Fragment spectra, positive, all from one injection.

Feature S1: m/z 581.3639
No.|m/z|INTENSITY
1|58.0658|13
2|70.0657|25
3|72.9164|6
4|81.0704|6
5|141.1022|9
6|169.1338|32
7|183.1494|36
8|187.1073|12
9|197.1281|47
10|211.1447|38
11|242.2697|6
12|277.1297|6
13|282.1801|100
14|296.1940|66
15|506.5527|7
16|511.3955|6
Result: Peaks explained: 282.1801 C14H24N3O3+, 211.1447 C11H19N2O2+, 197.1281 C10H17N2O2+, 183.1494 C10H19N2O+, 169.1338 C9H17N2O+, 70.0657 C4H8N+. Likely formula C28H48N6O7 ([M+H]+, ion C28H49N6O7+). Likely class: Polypeptides. Estimated probability 0.96. It comes off at 8.5 min.

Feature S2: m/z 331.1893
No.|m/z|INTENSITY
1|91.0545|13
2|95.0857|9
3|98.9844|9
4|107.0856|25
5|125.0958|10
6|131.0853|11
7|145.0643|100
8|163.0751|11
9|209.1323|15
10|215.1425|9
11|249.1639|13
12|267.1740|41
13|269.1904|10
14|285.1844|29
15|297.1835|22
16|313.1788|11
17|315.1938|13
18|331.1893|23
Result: The ion is C20H27O4+. Estimated probability 1.00. It comes off at 8.4 min.

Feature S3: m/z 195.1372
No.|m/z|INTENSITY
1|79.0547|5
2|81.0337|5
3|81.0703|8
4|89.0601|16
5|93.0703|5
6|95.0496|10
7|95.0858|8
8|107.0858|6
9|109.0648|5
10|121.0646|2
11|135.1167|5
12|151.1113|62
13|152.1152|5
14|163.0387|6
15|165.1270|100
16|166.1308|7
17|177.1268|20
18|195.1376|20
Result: Main product ions: 177.1268 C12H17O+, 165.1270 C11H17O+, 151.1113 C10H15O+, 95.0858 C7H11+, 95.0496 C6H7O+, 81.0703 C6H9+. The ion is C12H19O2+. Estimated probability 0.99. It comes off at 8.6 min.

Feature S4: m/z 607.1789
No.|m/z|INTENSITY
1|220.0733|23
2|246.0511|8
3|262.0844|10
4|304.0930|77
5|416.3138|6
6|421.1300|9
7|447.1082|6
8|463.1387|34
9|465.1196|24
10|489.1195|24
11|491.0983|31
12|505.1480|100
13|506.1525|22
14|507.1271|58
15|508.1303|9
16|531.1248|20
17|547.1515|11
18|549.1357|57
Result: Main product ions: 507.1271 C27H23O10+, 505.1480 C28H25O9+. The ion is C32H31O12+. Likely class: Naphthopyrans. Estimated probability 0.98. It comes off at 8.9 min.

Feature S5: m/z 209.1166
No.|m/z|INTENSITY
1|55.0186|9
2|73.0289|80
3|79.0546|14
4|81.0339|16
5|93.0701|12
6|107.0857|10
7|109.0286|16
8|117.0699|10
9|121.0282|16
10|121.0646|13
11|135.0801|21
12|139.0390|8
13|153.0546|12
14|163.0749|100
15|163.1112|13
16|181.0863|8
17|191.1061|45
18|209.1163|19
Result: Peaks explained: 191.1061 C12H15O2+, 163.0749 C10H11O2+, 135.0801 C9H11O+, 73.0289 C3H5O2+. The ion is C12H17O3+. Estimated probability 0.99. It comes off at 8.6 min.

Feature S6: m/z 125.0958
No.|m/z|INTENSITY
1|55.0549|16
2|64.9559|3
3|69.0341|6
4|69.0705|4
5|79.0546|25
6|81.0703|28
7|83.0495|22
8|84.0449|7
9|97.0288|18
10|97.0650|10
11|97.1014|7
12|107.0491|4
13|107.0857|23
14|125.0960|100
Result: Fragment formulas: 107.0857 C8H11+, 97.0650 C6H9O+, 83.0495 C5H7O+, 81.0703 C6H9+, 79.0546 C6H7+, 55.0549 C4H7+. The ion is C8H13O+. Possibly formed in the source. Estimated probability 1.00. It comes off at 8.7 min.

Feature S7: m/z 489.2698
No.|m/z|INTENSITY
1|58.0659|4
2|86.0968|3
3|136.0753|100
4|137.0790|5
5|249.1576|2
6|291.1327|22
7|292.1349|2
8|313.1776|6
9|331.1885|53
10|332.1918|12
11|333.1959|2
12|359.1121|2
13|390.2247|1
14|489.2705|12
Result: No annotation. It comes off at 8.7 min.

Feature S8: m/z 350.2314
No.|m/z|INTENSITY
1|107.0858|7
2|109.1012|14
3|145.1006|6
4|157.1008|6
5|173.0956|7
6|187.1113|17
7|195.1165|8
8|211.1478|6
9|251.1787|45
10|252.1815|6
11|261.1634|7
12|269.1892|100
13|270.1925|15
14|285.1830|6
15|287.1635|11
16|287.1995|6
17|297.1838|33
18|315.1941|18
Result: Fragments: 315.1941 C20H27O3+, 297.1838 C20H25O2+, 269.1892 C19H25O+, 251.1787 C19H23+, 187.1113 C13H15O+, 109.1012 C8H13+. The ion is C20H32NO4+. Estimated probability 1.00. It comes off at 8.6 min.

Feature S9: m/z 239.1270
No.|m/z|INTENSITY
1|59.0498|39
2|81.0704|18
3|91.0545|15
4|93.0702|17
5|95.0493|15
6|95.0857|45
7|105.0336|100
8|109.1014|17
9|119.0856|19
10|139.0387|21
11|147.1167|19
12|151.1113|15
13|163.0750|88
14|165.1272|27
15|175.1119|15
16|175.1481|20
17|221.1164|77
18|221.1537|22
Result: Main product ions: 221.1164 C13H17O3+, 163.0750 C10H11O2+, 105.0336 C7H5O+, 95.0857 C7H11+. Likely formula C13H18O4 ([M+H]+, ion C13H19O4+). Estimated probability 0.96. It comes off at 8.5 min.

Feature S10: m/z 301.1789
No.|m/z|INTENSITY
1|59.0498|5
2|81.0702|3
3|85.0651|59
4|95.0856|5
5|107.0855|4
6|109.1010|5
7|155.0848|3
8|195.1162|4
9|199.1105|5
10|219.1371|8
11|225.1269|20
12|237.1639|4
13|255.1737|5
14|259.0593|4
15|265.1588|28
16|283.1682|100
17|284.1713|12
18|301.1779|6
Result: Assigned ions: 283.1682 C19H23O2+, 85.0651 C5H9O+. The ion is C19H25O3+. Estimated probability 1.00. It comes off at 8.5 min.

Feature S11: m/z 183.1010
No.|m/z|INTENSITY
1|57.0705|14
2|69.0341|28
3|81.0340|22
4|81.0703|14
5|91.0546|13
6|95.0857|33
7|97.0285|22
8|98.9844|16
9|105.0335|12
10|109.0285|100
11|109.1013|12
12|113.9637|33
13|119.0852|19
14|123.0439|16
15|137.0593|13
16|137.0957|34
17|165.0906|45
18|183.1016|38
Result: Main product ions: 165.0906 C10H13O2+, 109.0285 C6H5O2+. Likely formula C10H14O3 ([M+H]+, ion C10H15O3+). Estimated probability 0.84. It comes off at 8.4 min.
Candidates for C10H14O3 [M+H]+, with the chance of each: Irpexlacte C, CCCCC(O)c1ccc(C=O)o1 (33%) | Salinilactone A, CCCCC(=O)C12CC1COC2=O (5%) | 6-(1-hydroxypentyl)pyran-2-one, CCCCC(O)c1cccc(=O)o1 (4%) | 5-(2-hydroxy-4-methylpentylidene)furan-2-one, CC(C)CC(O)C=C1C=CC(=O)O1 (3%) | none of these (55%)

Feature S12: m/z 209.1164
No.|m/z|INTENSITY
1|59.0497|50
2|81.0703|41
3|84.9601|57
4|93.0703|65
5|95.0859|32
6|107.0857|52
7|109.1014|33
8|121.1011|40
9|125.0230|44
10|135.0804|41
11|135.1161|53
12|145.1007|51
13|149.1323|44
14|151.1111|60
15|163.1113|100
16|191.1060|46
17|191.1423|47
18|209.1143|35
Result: The ion is C12H17O3+. Estimated probability 1.00. It comes off at 8.4 min.

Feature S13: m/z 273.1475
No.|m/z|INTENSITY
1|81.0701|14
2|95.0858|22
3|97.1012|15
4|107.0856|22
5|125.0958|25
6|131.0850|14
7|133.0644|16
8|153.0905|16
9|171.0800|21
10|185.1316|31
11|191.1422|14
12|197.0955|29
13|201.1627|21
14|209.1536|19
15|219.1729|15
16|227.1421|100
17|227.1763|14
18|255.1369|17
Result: Peaks explained: 227.1421 C16H19O+, 185.1316 C14H17+. The ion is C17H21O3+. Estimated probability 1.00. It comes off at 8.4 min.

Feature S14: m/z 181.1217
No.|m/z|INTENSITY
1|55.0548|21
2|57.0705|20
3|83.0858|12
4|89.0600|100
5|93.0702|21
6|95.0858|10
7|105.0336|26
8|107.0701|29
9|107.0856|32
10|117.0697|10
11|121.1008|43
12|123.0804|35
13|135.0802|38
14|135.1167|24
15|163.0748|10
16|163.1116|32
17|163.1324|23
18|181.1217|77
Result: Assigned ions: 163.1116 C11H15O+, 135.1167 C10H15+, 135.0802 C9H11O+, 123.0804 C8H11O+, 121.1008 C9H13+, 107.0856 C8H11+. The ion is C11H17O2+. Estimated probability 1.00. It comes off at 8.5 min.

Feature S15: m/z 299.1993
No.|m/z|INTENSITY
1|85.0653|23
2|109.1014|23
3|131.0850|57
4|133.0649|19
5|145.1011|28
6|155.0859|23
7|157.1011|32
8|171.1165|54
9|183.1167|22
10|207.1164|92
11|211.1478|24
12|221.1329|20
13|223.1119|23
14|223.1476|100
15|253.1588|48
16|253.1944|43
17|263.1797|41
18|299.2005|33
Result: Fragment formulas: 223.1476 C17H19+, 171.1165 C13H15+, 131.0850 C10H11+. The ion is C20H27O2+. Estimated probability 1.00. It comes off at 8.8 min.

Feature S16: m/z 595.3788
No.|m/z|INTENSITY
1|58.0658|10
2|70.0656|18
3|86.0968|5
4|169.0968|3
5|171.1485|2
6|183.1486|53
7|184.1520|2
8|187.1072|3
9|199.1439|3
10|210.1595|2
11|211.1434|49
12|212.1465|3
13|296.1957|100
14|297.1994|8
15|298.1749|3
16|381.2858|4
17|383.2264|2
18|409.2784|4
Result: Assigned ions: 296.1957 C15H26N3O3+, 211.1434 C11H19N2O2+, 183.1486 C10H19N2O+, 86.0968 C5H12N+, 70.0656 C4H8N+, 58.0658 C3H8N+. Likely formula C29H50N6O7 ([M+H]+, ion C29H51N6O7+). Estimated probability 0.95. It comes off at 8.9 min.

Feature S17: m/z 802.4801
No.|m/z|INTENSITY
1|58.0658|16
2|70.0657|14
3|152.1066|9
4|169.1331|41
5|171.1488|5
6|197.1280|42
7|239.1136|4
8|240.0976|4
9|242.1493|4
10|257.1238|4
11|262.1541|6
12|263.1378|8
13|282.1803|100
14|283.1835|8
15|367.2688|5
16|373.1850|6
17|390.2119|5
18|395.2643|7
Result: Unknown. It comes off at 8.8 min.

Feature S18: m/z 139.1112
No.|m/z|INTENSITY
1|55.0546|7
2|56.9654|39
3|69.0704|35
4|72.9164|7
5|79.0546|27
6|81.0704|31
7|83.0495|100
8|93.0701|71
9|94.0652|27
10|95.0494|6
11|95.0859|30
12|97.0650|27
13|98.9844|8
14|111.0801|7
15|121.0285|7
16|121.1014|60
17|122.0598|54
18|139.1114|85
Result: Fragments: 121.1014 C9H13+, 93.0701 C7H9+, 83.0495 C5H7O+, 69.0704 C5H9+. The ion is C9H15O+. Estimated probability 1.00. It comes off at 8.8 min.

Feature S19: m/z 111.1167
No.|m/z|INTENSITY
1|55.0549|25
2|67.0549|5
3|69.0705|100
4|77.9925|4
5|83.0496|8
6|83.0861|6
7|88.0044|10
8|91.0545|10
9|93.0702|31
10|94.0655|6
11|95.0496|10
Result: Assigned ions: 83.0861 C6H11+, 69.0705 C5H9+, 67.0549 C5H7+, 55.0549 C4H7+. The ion is C8H15+. Estimated probability 1.00. It comes off at 8.6 min.

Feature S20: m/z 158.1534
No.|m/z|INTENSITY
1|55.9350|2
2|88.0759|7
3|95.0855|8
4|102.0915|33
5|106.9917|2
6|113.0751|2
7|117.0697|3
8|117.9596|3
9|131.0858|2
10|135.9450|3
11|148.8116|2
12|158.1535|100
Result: Likely formula C9H19NO ([M+H]+, ion C9H20NO+). Estimated probability 0.93. It comes off at 8.5 min.

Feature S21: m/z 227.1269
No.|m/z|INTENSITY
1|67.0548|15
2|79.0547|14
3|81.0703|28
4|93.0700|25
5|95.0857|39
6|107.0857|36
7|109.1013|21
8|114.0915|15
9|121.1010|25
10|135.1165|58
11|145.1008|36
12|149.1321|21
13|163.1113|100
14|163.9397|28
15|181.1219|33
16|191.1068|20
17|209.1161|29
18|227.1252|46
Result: Main product ions: 163.1113 C11H15O+, 135.1165 C10H15+, 107.0857 C8H11+, 95.0857 C7H11+. The ion is C12H19O4+. Estimated probability 1.00. It comes off at 8.4 min.

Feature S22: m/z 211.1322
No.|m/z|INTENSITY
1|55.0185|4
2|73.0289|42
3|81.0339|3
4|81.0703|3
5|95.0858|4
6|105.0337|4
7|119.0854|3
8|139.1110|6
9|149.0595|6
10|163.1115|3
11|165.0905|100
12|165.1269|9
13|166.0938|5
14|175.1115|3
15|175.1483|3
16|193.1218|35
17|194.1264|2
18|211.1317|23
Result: Peaks explained: 193.1218 C12H17O2+, 165.0905 C10H13O2+, 73.0289 C3H5O2+. The ion is C12H19O3+. Estimated probability 1.00. It comes off at 8.7 min.

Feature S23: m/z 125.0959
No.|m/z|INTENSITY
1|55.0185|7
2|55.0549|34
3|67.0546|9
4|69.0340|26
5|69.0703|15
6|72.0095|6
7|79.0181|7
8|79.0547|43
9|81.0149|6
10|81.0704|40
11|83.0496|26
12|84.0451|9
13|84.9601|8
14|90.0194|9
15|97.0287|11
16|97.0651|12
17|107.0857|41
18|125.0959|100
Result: The ion is C8H13O+. Estimated probability 0.99. It comes off at 8.6 min.

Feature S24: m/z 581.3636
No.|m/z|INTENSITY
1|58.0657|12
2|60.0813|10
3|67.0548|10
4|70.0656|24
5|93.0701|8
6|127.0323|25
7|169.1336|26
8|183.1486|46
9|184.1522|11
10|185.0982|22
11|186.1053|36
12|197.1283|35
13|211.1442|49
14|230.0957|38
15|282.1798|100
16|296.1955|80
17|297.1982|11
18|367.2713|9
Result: Peaks explained: 230.0957 C17H12N+, 211.1442 C11H19N2O2+, 197.1283 C10H17N2O2+, 183.1486 C10H19N2O+, 169.1336 C9H17N2O+, 70.0656 C4H8N+. Likely formula C28H48N6O7 ([M+H]+, ion C28H49N6O7+). Likely class: Polypeptides. Estimated probability 0.94. It comes off at 8.9 min.

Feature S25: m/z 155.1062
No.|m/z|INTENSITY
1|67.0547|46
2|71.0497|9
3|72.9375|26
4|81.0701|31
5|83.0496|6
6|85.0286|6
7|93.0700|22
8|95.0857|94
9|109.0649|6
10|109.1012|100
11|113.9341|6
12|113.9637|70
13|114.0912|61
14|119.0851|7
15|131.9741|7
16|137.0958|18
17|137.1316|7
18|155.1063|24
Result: Fragments: 137.0958 C9H13O+, 109.1012 C8H13+, 95.0857 C7H11+, 93.0700 C7H9+, 81.0701 C6H9+, 67.0547 C5H7+. Likely formula C9H14O2 ([M+H]+, ion C9H15O2+). Estimated probability 0.91. It comes off at 8.5 min.
Candidates for C9H14O2 [M+H]+, with the chance of each: 5-pent-1-enyloxolan-2-one, CCCC=CC1CCC(=O)O1 (14%) | none of these (86%)

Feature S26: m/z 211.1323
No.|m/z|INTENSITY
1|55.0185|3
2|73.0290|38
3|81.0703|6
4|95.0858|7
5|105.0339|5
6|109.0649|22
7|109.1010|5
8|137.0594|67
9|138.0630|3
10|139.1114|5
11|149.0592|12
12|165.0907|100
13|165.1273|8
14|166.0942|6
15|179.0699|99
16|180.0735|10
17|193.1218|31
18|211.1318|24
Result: Fragments: 165.0907 C10H13O2+, 137.0594 C8H9O2+, 73.0290 C3H5O2+. Likely formula C12H18O3 ([M+H]+, ion C12H19O3+). Estimated probability 0.95. It comes off at 8.9 min.

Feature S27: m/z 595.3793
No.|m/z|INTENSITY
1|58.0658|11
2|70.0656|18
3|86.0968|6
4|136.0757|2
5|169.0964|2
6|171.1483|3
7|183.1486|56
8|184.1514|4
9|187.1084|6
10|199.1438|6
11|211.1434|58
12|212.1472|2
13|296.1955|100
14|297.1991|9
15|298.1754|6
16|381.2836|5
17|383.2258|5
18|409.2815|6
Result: Main product ions: 211.1434 C11H19N2O2+, 183.1486 C10H19N2O+, 70.0656 C4H8N+. Likely formula C29H50N6O7 ([M+H]+, ion C29H51N6O7+). Estimated probability 0.95. It comes off at 8.5 min.

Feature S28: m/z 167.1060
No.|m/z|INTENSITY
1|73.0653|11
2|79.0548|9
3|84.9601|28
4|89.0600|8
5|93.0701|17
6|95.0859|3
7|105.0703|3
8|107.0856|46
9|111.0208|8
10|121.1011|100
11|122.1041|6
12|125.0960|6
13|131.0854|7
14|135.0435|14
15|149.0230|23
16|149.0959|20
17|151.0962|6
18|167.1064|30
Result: Peaks explained: 149.0959 C10H13O+, 121.1011 C9H13+, 107.0856 C8H11+, 93.0701 C7H9+. The ion is C10H15O2+. Estimated probability 0.98. It comes off at 8.6 min.

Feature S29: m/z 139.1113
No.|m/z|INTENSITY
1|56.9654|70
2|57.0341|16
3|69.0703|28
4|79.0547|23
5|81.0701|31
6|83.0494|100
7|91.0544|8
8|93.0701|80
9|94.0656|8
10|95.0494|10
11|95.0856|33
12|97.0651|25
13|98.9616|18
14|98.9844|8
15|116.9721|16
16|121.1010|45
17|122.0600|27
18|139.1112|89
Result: Peaks explained: 121.1010 C9H13+, 93.0701 C7H9+, 83.0494 C5H7O+. The ion is C9H15O+. Estimated probability 1.00. It comes off at 8.5 min.

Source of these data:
The study covers: Bacteria, Fungi
Acquired on: Q Exactive Plus
Preparation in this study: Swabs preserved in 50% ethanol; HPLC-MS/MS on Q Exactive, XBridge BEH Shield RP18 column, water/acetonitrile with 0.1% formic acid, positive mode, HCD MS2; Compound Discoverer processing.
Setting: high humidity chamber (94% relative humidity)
Material: building material coupon swab
Study: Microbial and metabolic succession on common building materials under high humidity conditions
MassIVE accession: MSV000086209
